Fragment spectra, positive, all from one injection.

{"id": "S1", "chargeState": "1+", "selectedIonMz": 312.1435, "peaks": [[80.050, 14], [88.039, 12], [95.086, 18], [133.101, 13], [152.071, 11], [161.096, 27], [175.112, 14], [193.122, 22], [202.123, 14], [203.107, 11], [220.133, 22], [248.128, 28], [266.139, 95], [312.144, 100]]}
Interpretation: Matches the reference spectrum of 3-Pyrrolidineacetic acid, 2-carboxy-4-[(1Z,3E,5R)-5-carboxy-1-methyl-1,3-hexadien-1-yl]-, (2S,3S,4S)-. Formula C15H21NO6, ion [M+H]+, structure CC(=CC=CC(C)C(=O)O)C1CNC(C(=O)O)C1CC(=O)O. Class: Organic acids and derivatives / Carboxylic acids and derivatives. RT = 3.3 min.
Annotated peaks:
312.144: precursor
266.139: C14H20NO4+ loss of CH2O2
248.128: C14H18NO3+ loss of CH2O2 + H2O
220.133: C13H18NO2+ loss of C2H4O4
203.107: C13H15O2+
202.123: C13H16NO+
193.122: C12H17O2+
175.112: C12H15O+
161.096: C11H13O+
152.071: C8H10NO2+
95.086: C7H11+
88.039: C3H6NO2+
80.050: C5H6N+

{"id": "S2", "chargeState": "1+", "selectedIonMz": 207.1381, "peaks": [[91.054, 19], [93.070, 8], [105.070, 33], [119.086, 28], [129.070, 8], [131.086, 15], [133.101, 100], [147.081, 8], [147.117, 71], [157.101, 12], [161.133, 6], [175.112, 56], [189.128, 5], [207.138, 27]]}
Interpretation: Methyl jasmonate, C13H20O3, [M+H-H2O]+, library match (level 2). SMILES CCC=CCC1C(=O)CCC1CC(=O)OC. Compound class: Lipids and lipid-like molecules > Fatty Acyls. RT = 8.3 min.
Annotated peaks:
207.138: precursor
189.128: C13H17O+ loss of H2O
175.112: C12H15O+ loss of CH4O
147.117: C11H15+ loss of C2H4O2
131.086: C10H11+ loss of C3H8O2
129.070: C10H9+ loss of C3H10O2
119.086: C9H11+ loss of C4H8O2
105.070: C8H9+
93.070: C7H9+
91.054: C7H7+

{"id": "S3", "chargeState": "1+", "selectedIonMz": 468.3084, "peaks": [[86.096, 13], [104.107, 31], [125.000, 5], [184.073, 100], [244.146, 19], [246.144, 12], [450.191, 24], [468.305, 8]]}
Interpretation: LPC 14:0, C22H46NO7P, [M+H]+; lysophosphatidylcholine by its class-specific fragments. RT = 9.6 min.
Annotated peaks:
468.305: precursor
184.073: C5H15NO4P+
125.000: C2H6O4P+
104.107: C5H14NO+
86.096: C5H12N+

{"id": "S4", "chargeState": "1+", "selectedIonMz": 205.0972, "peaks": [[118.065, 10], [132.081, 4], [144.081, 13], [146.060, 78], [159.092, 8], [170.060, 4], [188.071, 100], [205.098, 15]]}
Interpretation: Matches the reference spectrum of Tryptophan. Formula C11H12N2O2, ion [M+H]+, structure NC(Cc1c[nH]c2ccccc12)C(=O)O. The spectrum does not separate it from O=C(O)CNCc1c[nH]c2ccccc12. (Organoheterocyclic compounds > Indoles and derivatives). RT = 2.5 min.
Annotated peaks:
205.098: precursor
188.071: C11H10NO2+ loss of NH3
170.060: C11H8NO+ loss of H2O + NH3
159.092: C10H11N2+ loss of CH2O2
146.060: C9H8NO+ loss of C2H5NO
144.081: C10H10N+ loss of CH3NO2
132.081: C9H10N+ loss of C2H3NO2
118.065: C8H8N+ loss of C3H5NO2

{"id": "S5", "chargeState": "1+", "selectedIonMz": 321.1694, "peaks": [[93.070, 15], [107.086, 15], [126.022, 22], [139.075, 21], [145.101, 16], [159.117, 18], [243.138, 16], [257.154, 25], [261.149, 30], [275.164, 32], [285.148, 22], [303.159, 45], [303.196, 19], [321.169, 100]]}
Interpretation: Unassigned. RT = 7.3 min

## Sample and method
Source given for the study: environmental samples
MS platform: Q Exactive
Extract: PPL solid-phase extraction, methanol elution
Material: seawater dissolved organic matter
Method: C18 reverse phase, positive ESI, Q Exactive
Latitude and longitude as deposited: 34.85 N, 121.49 W
Data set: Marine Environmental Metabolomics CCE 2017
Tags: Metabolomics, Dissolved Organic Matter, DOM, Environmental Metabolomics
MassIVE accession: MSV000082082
